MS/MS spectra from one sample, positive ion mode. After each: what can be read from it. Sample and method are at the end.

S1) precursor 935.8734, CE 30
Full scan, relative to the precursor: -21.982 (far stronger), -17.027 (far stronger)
102.1275, 100 [C6H16N+] | 103.1314, 23 | 199.1969, 16 | 509.1132, 17 | 817.4010, 16
The ion is C58H115N2O6+. Another ion of the same compound would help confirm this. RT = 21.0 min

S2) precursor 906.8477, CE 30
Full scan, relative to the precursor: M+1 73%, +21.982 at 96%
95.0854, 20 [C7H11+] | 102.1277, 100 [C6H16N+] | 111.0444, 17 [C6H7O2+] | 307.2624, 19 [C20H35O2+] | 674.5596, 19
The ion is C57H112NO6+. RT = 21.0 min

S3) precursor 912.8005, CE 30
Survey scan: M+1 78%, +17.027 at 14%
97.1010, 26 [C7H13+] | 102.1275, 73 | 107.0852, 29 [C8H11+] | 109.1010, 43 [C8H13+] | 121.1010, 53 [C9H13+] | 135.1167, 35 [C10H15+] | 163.1481, 38 [C12H19+] | 339.2888, 25 [C21H39O3+] | 589.5189, 49 [C38H69O4+] | 599.5033, 91 [C39H67O4+] | 613.5191, 97 [C40H69O4+] | 615.5351, 44 [C40H71O4+] | 617.5499, 100 [C40H73O4+] | 627.5356, 41
The ion is C58H106NO6+. Class: Glycerolipids. RT = 21.0 min

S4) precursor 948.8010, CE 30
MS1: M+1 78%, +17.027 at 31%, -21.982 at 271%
99.9245, 30 | 105.0708, 26 | 109.1014, 39 [C8H13+] | 117.0700, 40 [C9H9+] | 119.0860, 43 [C9H11+] | 121.1009, 58 [C9H13+] | 131.0857, 38 [C10H11+] | 133.1011, 35 [C10H13+] | 149.1323, 29 [C11H17+] | 171.1165, 32 [C13H15+] | 199.1462, 28 | 296.3033, 26 | 353.3063, 29 [C25H39N+•] | 629.5539, 100 [C44H71NO+•]
The ion is C61H106NO6+. Class: Glycerolipids. RT = 20.8 min

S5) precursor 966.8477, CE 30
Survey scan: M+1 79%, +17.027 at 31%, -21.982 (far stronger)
121.1008, 13 [C9H13+] | 129.0703, 13 [C10H9+] | 131.0855, 25 [C10H11+] | 159.1170, 19 [C12H15+] | 173.1314, 14 [C13H17+] | 185.1328, 14 [C14H17+] | 193.0363, 14 [C9H7NO4+•] | 201.1640, 22 [C15H21+] | 267.2112, 18 [C20H27+] | 325.2756, 13 [C23H35N+•] | 369.3376, 19 [C26H43N+•] | 580.2917, 14 | 647.5989, 100 [C45H77NO+•] | 653.5566, 18
The ion is C62H112NO6+. Class: Glycerolipids. RT = 21.3 min

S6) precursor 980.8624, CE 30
107.0855, 12 [C8H11+] | 109.1010, 25 [C8H13+] | 111.0439, 100 [C6H7O2+] | 117.0699, 11 [C9H9+] | 121.1014, 11 [C9H13+] | 123.1169, 18 [C9H15+] | 131.0858, 16 [C10H11+] | 201.1643, 26 [C15H21+] | 267.2684, 19 [C18H35O+] | 339.2888, 18 [C21H39O3+] | 377.3067, 23 [C27H39N+•] | 623.5009, 15 [C41H67O4+] | 661.6155, 55 [C46H79NO+•] | 679.5806, 38
The ion is C63H114NO6+. Class: Glycerolipids. RT = 21.3 min

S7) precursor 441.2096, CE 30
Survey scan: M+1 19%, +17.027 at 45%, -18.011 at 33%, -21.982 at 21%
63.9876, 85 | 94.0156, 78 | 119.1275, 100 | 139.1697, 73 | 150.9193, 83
Not annotated. RT = 27.6 min

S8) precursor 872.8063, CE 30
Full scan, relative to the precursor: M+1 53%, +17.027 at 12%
95.0857, 54 [C7H11+] | 97.1012, 49 [C7H13+] | 109.1013, 27 [C8H13+] | 111.1168, 21 [C8H15+] | 121.1015, 24 [C9H13+] | 123.1171, 24 [C9H15+] | 168.0651, 12 [C8H10NO3+] | 489.5474, 15 | 530.8849, 13 | 575.5199, 53 | 587.5112, 16 | 588.5082, 29 | 589.5165, 100 [C38H69O4+]
Ion C56H106NO5+, likely [M+NH4]+ of C56H102O5; structure open. Class: Glycerolipids. RT = 21.3 min

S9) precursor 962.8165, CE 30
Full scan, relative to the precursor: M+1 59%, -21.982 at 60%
109.1010, 27 [C8H13+] | 119.0855, 30 [C9H11+] | 121.1012, 46 [C9H13+] | 131.0855, 37 [C10H11+] | 135.1168, 33 [C10H15+] | 159.1173, 36 [C12H15+] | 201.1644, 35 [C15H21+] | 353.3042, 35 [C22H41O3+] | 430.1932, 20 | 550.3018, 22 | 637.5225, 25 | 641.5523, 34 [C45H71NO+•] | 643.5665, 100 [C42H75O4+]
The ion is C62H108NO6+. Class: Glycerolipids. RT = 20.9 min

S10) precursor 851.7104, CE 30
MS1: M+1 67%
95.0850, 3 [C7H11+] | 109.1011, 2 [C8H13+] | 128.1415, 2 | 180.1744, 2 | 374.8199, 2 | 547.4711, 3 [C35H63O4+] | 549.4898, 4 | 561.4880, 3 [C36H65O4+] | 569.4532, 3 [C35H62NaO4+] | 571.4631, 2 | 583.4707, 5 [C38H63O4+] | 587.5016, 3 | 609.4870, 3 | 851.7083, 100 [C53H96NaO6+ precursor]
Best ion formula, uncertain: C53H96NaO6+. RT = 20.7 min

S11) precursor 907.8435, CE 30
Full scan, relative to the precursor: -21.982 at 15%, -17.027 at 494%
102.1275, 100 [C6H16N+] | 103.1311, 15 | 213.1042, 5 | 254.2671, 5 | 287.2421, 6 | 337.1553, 6 | 462.8827, 6 | 562.1561, 5 | 881.2554, 6
The ion is C56H111N2O6+. Another ion of the same compound would help confirm this. RT = 20.9 min

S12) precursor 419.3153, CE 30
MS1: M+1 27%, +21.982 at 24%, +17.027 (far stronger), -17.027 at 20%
71.0853, 91 [C5H11+] | 85.1011, 88 [C6H13+] | 90.8734, 88 | 149.0241, 100 [C8H5O3+]
Ion C26H43O4+, likely [M+H]+ of C26H42O4; structure open. Class: Benzene and substituted derivatives. RT = 24.3 min.
Ranked candidates for C26H42O4 [M+H]+: Maxacalcitol, C=C1C(=CC=C2CCCC3(C)C2CCC3C(C)OCCC(C)(C)O)CC(O)CC1O, p=0.32 | Diisononyl phthalate, CC(C)CCCCCCOC(=O)c1ccccc1C(=O)OCCCCCCC(C)C, p=0.04 | something else, p=0.64

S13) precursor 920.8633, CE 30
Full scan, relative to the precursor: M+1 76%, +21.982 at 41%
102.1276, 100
The ion is C58H114NO6+. Class: Glycerolipids. RT = 21.1 min

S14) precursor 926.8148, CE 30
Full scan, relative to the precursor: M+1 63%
97.1010, 36 [C7H13+] | 109.1008, 62 [C8H13+] | 121.1009, 47 [C9H13+] | 123.1167, 31 [C9H15+] | 135.1167, 34 [C10H15+] | 287.2360, 36 [C20H31O+] | 603.5345, 74 [C39H71O4+] | 605.5515, 100 [C42H71NO+•] | 613.5186, 89 [C40H69O4+] | 625.5190, 65 [C41H69O4+] | 627.5345, 87 [C41H71O4+] | 629.5504, 29 [C41H73O4+] | 639.5344, 34 [C42H71O4+] | 641.5526, 35
The ion is C59H108NO6+. Class: Glycerolipids. RT = 21.0 min

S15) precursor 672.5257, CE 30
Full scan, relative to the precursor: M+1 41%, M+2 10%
89.0596, 97 [C4H9O2+] | 133.0857, 100 [C6H13O3+] | 177.1114, 21 [C8H17O4+] | 243.0402, 15 | 351.2651, 16 | 459.2758, 20
Ion C34H74NO11+, likely [M+NH4]+ of C34H70O11; structure open. Class: Organooxygen compounds. RT = 26.3 min.
Ranked candidates for C34H70O11 [M+NH4]+: CCCCCCCCCCCCCCOCCOCCOCCOCCOCCOCCOCCOCCOCCOCCO, p=0.28 | CCCCCCCCCCCCC(C)OCCOCCOCCOCCOCCOCCOCCOCCOCCOCCO (in silico), p=0.05 | something else, p=0.67

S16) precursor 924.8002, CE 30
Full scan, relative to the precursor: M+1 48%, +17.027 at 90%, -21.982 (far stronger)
97.1011, 13 [C7H13+] | 107.0858, 11 [C8H11+] | 109.1009, 24 [C8H13+] | 111.0437, 100 [C6H7O2+] | 121.1012, 10 [C9H13+] | 123.1169, 16 [C9H15+] | 131.0858, 11 [C10H11+] | 201.1645, 17 | 239.2375, 16 [C16H31O+] | 349.2750, 15 [C25H35N+•] | 367.2834, 11 [C22H39O4+] | 605.5478, 34 [C39H73O4+] | 623.5225, 19 [C38H71O6+] | 651.5578, 36 [C43H73NO3+•]
The ion is C59H106NO6+. Class: Glycerolipids. RT = 21.0 min

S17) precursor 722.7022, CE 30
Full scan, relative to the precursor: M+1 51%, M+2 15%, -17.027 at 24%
81.0702, 9 [C6H9+] | 83.0854, 56 [C6H11+] | 85.1010, 34 [C6H13+] | 95.0855, 11 [C7H11+] | 97.1010, 100 [C7H13+] | 109.1014, 6 [C8H13+] | 111.1166, 79 [C8H15+] | 121.1013, 5 [C9H13+] | 125.1323, 39 [C9H17+] | 135.1169, 6 [C10H15+] | 139.1480, 13 [C10H19+] | 149.1333, 6 | 247.2427, 9 | 265.2520, 13 [C18H33O+]
Best ion formula, uncertain: C46H92NO4+. RT = 20.7 min

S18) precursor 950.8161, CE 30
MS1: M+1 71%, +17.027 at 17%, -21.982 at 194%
105.0697, 17 [C8H9+] | 109.1007, 21 [C8H13+] | 117.0695, 21 [C9H9+] | 119.0852, 18 [C9H11+] | 121.1009, 17 [C9H13+] | 131.0855, 24 [C10H11+] | 145.1011, 20 [C11H13+] | 159.1171, 17 [C12H15+] | 201.1634, 45 [C15H21+] | 267.2111, 15 [C20H27+] | 353.3044, 52 [C22H41O3+] | 631.5654, 100 [C41H75O4+] | 632.5663, 15 | 637.5202, 45
The ion is C59H109NNaO6+. Another ion of the same compound would help confirm this. RT = 21.0 min

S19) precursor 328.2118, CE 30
88.1120, 100 [C5H14N+] | 123.0806, 64 [C8H11O+] | 143.1679, 54 | 192.7755, 66
The ion is C17H30NO5+. RT = 27.9 min

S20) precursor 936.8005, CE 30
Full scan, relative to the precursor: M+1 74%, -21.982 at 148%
109.1009, 23 [C8H13+] | 117.0696, 17 [C9H9+] | 119.0853, 17 [C9H11+] | 121.1009, 21 [C9H13+] | 131.0853, 24 [C10H11+] | 135.1168, 17 [C10H15+] | 145.1010, 17 [C11H13+] | 201.1636, 32 [C15H21+] | 267.2103, 15 [C20H27+] | 339.2891, 24 [C21H39O3+] | 353.3049, 25 [C22H41O3+] | 617.5499, 100 [C40H73O4+] | 623.5031, 23 [C41H67O4+] | 637.5195, 19 [C42H69O4+]
Ion C60H106NO6+, likely [M+NH4]+ of C60H102O6; structure open. Class: Glycerolipids. RT = 20.9 min

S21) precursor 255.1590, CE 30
95.0852, 58 [C7H11+] | 111.0446, 54 [C6H7O2+] | 123.0801, 100 [C8H11O+] | 195.1382, 58 [C12H19O2+]
The ion is C14H23O4+. RT = 29.9 min

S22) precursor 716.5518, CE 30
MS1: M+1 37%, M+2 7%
89.0596, 95 [C4H9O2+] | 133.0850, 100 [C6H13O3+] | 166.7936, 20 | 177.1137, 21 [C11H15NO+•] | 476.9123, 21 | 501.2344, 20 | 559.6053, 19
The ion is C36H78NO12+. Class: Organooxygen compounds. RT = 21.8 min

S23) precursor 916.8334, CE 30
97.1010, 74 [C7H13+] | 109.1016, 25 [C8H13+] | 111.1169, 28 [C8H15+] | 121.1015, 9 [C9H13+] | 123.1171, 11 [C9H15+] | 125.1328, 7 [C9H17+] | 135.1169, 13 [C10H15+] | 137.1323, 10 [C10H17+] | 151.1489, 10 | 364.2014, 7 | 603.5546, 66 [C36H75O6+] | 617.5704, 100 [C37H77O6+] | 618.5609, 7 | 631.5770, 11
Best ion formula, uncertain: C58H110NO6+. RT = 21.6 min

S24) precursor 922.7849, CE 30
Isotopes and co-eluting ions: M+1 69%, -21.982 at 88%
109.1010, 19 [C8H13+] | 117.0697, 18 [C9H9+] | 119.0853, 18 [C9H11+] | 121.1010, 21 [C9H13+] | 131.0854, 23 [C10H11+] | 135.1167, 18 [C10H15+] | 145.1011, 15 [C11H13+] | 201.1636, 32 [C15H21+] | 267.2108, 16 [C20H27+] | 325.2734, 26 [C20H37O3+] | 353.3054, 27 [C22H41O3+] | 603.5345, 100 [C39H71O4+] | 609.4874, 22 [C40H65O4+] | 637.5181, 22 [C42H69O4+]
Lipid: TG 56:7 (C59H100O6, [M+NH4]+). RT = 20.8 min

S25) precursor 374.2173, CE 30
74.0962, 100 | 76.0518, 45 | 88.1121, 67 | 97.0642, 49 [C6H9O+] | 102.1280, 53 | 123.0806, 65 [C8H11O+] | 147.8321, 48 | 148.9156, 46 | 169.0867, 61 [C9H13O3+]
The ion is C18H32NO7+. RT = 28.3 min

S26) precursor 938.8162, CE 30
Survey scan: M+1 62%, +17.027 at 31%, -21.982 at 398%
105.0695, 15 [C8H9+] | 109.1010, 16 [C8H13+] | 117.0698, 17 [C9H9+] | 119.0853, 17 [C9H11+] | 121.1008, 19 [C9H13+] | 131.0853, 27 [C10H11+] | 145.1011, 16 [C11H13+] | 201.1633, 36 [C15H21+] | 267.2109, 17 [C20H27+] | 341.3043, 28 [C21H41O3+] | 353.3049, 23 [C22H41O3+] | 619.5657, 100 [C40H75O4+] | 625.5162, 20 [C41H69O4+] | 637.5215, 17
Ion C60H108NO6+, likely [M+NH4]+ of C60H104O6; structure open. Class: Glycerolipids. RT = 21.1 min

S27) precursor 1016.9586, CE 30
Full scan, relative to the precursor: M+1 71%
109.1012, 24 [C8H13+] | 121.1013, 20 [C9H13+] | 135.1162, 16 [C10H15+] | 281.2409, 16 | 344.2307, 16 | 493.5866, 17 | 589.5197, 83 [C38H69O4+] | 603.5386, 34 | 617.5477, 18 [C40H73O4+] | 703.6488, 30 | 717.6765, 100 [C47H89O4+] | 718.6870, 19 | 726.4297, 14 | 731.6994, 75
Ion C65H126NO6+, likely [M+NH4]+ of C65H122O6; structure open. Class: Glycerolipids. RT = 22.0 min

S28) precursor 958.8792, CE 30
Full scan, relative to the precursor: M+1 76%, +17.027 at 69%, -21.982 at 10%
102.1276, 33 | 109.1014, 17 [C8H13+] | 111.1172, 12 [C8H15+] | 123.1163, 12 [C9H15+] | 135.1172, 16 [C10H15+] | 257.1660, 14 | 265.2523, 15 [C18H33O+] | 282.8540, 12 | 293.2849, 10 | 344.8217, 11 | 603.5371, 37 | 631.5698, 59 | 645.5848, 30 | 659.5969, 100 [C43H79O4+]
The ion is C61H116NO6+. Class: Glycerolipids. RT = 21.5 min

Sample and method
Species: Caenorhabditis elegans
MS platform: Thermo Orbitrap ID-X Tribrid
Time: day 1 adult
Method: positive mode lipidomics, C18
Material: whole worms (day 1 adults)
Genotype: osm-8(dr170) mutant
Medium: NGM plates with OP50, 51 mM NaCl
Sample: sample source: C.Elegans tissue
Project: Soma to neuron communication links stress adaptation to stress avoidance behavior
